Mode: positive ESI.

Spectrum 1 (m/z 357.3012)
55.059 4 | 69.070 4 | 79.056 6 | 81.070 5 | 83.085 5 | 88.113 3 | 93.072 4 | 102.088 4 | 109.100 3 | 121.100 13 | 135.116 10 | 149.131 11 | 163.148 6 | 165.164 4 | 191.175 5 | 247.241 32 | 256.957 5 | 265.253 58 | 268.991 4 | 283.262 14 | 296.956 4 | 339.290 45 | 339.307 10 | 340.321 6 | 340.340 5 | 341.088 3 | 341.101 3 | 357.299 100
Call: [M+H]+ of C21H40O4. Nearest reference: MG 18:1; the fit is partial. The chain is known only by its carbons and double bonds. Compound class: monoacylglycerol. RT 2.9 min.
Peak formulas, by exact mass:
81.070 C6H9+
83.085 C6H11+
135.116 C10H15+
149.131 C11H17+
163.148 C12H19+
165.164 C12H21+
247.241 C18H31+
265.253 C18H33O+
283.262 C18H35O2+
339.290 C21H39O3+
357.299 precursor

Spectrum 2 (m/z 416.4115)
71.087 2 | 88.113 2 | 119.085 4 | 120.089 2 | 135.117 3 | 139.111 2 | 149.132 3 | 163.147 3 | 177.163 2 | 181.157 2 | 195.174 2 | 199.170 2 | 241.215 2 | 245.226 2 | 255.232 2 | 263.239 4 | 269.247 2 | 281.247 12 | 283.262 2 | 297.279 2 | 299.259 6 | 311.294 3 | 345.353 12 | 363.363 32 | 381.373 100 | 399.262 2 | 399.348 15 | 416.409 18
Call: Likely formula C25H50O3 ([M+NH4]+, ion C25H54NO3+). Likely class: Fatty Acyls. Confidence 0.97. RT 3.3 min.
Peak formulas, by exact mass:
119.085 C9H11+
345.353 C25H45+
363.363 C25H47O+
381.373 C25H49O2+
416.409 precursor
Ranked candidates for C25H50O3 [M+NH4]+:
17-hydroxypentacosanoic acid, CCCCCCCCC(O)CCCCCCCCCCCCCCCC(=O)O 7%
13-hydroxypentacosanoic acid, CCCCCCCCCCCCC(O)CCCCCCCCCCCC(=O)O (in silico) 7%
16-hydroxypentacosanoic acid, CCCCCCCCCC(O)CCCCCCCCCCCCCCC(=O)O 6%
18-hydroxypentacosanoic acid, CCCCCCCC(O)CCCCCCCCCCCCCCCCC(=O)O 5%
15-Hydroxy-pentacosanoic acid, CCCCCCCCCCC(O)CCCCCCCCCCCCCC(=O)O 5%
something else 70%

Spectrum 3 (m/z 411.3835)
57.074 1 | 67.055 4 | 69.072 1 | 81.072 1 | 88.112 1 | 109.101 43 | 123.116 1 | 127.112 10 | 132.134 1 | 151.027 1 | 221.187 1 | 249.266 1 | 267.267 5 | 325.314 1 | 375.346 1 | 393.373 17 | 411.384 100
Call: The ion is C26H51O3+. Likely class: Fatty Acyls. Confidence 1.00. RT 4.6 min.
Peak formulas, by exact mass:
109.101 C8H13+
127.112 C8H15O+
267.267 C18H35O+
393.373 C26H49O2+
411.384 precursor

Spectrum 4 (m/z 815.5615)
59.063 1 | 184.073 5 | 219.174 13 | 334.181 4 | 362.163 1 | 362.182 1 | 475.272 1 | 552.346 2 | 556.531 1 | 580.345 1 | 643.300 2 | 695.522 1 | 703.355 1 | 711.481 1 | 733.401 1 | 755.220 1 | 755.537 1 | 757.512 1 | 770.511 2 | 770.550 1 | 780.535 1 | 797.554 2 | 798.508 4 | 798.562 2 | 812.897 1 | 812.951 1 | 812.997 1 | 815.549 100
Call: No confident match or formula. RT 4.7 min.

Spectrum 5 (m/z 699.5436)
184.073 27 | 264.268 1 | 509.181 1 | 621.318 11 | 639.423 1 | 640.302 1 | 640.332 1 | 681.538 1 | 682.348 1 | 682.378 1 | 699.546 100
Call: Level 3: SM 34:3;O2 | C39H75N2O6P | [M+H]+. RT 4.8 min.
Peak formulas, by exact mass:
184.073 C5H15NO4P+
699.546 precursor

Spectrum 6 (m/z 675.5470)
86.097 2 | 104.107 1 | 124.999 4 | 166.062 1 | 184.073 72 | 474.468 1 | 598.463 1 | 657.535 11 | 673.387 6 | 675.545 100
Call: Level 3: SM 32:1;O2 | C37H75N2O6P | [M+H]+. Sum composition; the individual chains are not resolved. RT 5.2 min.
Peak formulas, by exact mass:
124.999 C2H6O4P+
184.073 C5H15NO4P+
657.535 C37H74N2O5P+
675.545 precursor

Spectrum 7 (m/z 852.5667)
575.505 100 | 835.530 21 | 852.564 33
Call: The ion is C43H83NO13P+. Confidence 0.97. RT 5.3 min.
Peak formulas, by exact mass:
835.530 C43H80O13P+
852.564 precursor

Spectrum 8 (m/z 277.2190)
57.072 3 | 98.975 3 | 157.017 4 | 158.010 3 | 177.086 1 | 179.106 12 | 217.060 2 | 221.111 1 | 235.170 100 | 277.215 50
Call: Likely formula C18H28O2 ([M+H]+, ion C18H29O2+). Confidence 0.97. RT 5.3 min.
Peak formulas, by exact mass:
179.106 C11H15O2+
235.170 C15H23O2+
277.215 precursor

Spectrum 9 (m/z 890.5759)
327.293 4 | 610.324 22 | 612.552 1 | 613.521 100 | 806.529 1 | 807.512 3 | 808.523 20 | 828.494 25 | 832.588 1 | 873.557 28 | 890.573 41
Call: The ion is C46H85NO13P+. Likely class: Glycerophospholipids. Confidence 0.98. RT 5.6 min.

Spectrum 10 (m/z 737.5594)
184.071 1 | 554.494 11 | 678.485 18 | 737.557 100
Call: Likely formula C40H79N2O6P ([M+Na]+, ion C40H79N2NaO6P+). Confidence 0.99. RT 5.8 min.
Peak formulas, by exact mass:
678.485 C37H70NNaO6P+
737.557 precursor

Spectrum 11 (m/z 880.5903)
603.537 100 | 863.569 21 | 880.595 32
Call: The ion is C45H87NO13P+. Likely class: Glycerophospholipids. Confidence 1.00. RT 5.8 min.
Peak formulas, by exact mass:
603.537 C42H69NO+•
880.595 precursor

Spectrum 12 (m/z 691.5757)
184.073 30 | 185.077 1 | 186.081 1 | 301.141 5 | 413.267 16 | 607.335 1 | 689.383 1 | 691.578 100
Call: [M+H]+ of SM 33:0;O2, C38H79N2O6P (rule-based lipid annotation). Only the total of carbons and double bonds is known. RT 5.9 min.
Peak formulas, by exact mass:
184.073 C5H15NO4P+
691.578 precursor

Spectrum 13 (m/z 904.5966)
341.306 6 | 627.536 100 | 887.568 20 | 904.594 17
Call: The ion is C47H87NO13P+. Likely class: Glycerophospholipids. Confidence 0.99. RT 5.9 min.
Peak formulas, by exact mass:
341.306 C21H41O3+
904.594 precursor

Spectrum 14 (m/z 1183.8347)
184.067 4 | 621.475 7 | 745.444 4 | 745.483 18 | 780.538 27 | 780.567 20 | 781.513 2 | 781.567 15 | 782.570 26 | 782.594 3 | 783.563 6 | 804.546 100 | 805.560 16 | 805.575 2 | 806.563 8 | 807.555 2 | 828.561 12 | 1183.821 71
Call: Unknown. RT 6.3 min.

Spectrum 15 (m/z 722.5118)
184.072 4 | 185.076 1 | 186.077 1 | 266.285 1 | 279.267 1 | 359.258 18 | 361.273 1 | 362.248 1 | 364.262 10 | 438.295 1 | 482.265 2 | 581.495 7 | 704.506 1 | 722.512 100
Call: The ion is C41H73NO7P+. Likely class: Glycerophospholipids. Confidence 1.00. RT 6.4 min.
Peak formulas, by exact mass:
184.072 C5H15NO4P+
279.267 C19H35O+
359.258 C23H35O3+
361.273 C23H37O3+
482.265 C25H41NO6P+
722.512 precursor

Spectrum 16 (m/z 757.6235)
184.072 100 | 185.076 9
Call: Lipid SM 38:2;O2 (C43H85N2O6P, [M+H]+); chains and positions are not fixed. Confidence 0.93. RT 6.4 min.
Peak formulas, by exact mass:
184.072 C5H15NO4P+

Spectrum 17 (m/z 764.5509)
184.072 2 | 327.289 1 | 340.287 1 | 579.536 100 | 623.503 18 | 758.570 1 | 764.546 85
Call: Likely formula C40H78NO10P ([M+H]+, ion C40H79NO10P+). Confidence 0.99. RT 6.5 min.
Peak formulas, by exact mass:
579.536 C37H71O4+
623.503 C37H70NO4P+•
764.546 precursor

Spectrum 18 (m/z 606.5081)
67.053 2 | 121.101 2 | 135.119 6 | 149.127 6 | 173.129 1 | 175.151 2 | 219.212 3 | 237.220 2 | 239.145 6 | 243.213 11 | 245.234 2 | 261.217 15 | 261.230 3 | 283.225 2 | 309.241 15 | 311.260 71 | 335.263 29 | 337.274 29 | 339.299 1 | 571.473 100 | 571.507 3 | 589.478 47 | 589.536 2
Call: Level 4: C37H68NO5+. RT 6.8 min.
Peak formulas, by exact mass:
309.241 C19H33O3+
311.260 C22H33N+•
337.274 C21H37O3+
571.473 C37H63O4+

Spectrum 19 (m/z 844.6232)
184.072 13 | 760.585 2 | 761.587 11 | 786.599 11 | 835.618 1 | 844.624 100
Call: ether phosphatidylcholine; PC O-42:8; C50H86NO7P; [M+H]+. Only the total of carbons and double bonds is known. RT 6.9 min.
Peak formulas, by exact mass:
184.072 C5H15NO4P+
761.587 C49H80NO3P+•
844.624 precursor

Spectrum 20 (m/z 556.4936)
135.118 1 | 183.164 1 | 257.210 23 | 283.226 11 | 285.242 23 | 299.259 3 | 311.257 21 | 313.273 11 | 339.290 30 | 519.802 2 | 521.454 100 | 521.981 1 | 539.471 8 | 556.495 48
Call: [M+NH4]+ of DG 30:1, C33H62O5 (rule-based lipid annotation). RT 6.9 min.
Peak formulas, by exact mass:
257.210 C15H29O3+
283.226 C17H31O3+
285.242 C17H33O3+
311.257 C19H35O3+
313.273 C19H37O3+
339.290 C21H39O3+
521.454 C33H61O4+
556.495 precursor

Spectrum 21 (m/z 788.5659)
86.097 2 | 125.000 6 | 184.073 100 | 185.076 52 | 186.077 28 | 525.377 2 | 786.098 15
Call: Lipid: PC O-38:8 (C46H78NO7P, [M+H]+). RT 7.1 min.
Peak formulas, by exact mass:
125.000 C2H6O4P+
184.073 C5H15NO4P+

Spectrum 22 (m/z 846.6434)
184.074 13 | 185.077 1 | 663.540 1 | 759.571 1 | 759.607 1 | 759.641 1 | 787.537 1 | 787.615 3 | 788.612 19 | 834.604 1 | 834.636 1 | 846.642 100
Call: Level 3: PC O-42:7 | C50H88NO7P | [M+H]+. Only the total of carbons and double bonds is known. RT 7.2 min.
Peak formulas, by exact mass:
184.074 C5H15NO4P+
759.641 C48H88O4P+
846.642 precursor

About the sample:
Method: positive mode QTOF
Run type: pooled QC
Data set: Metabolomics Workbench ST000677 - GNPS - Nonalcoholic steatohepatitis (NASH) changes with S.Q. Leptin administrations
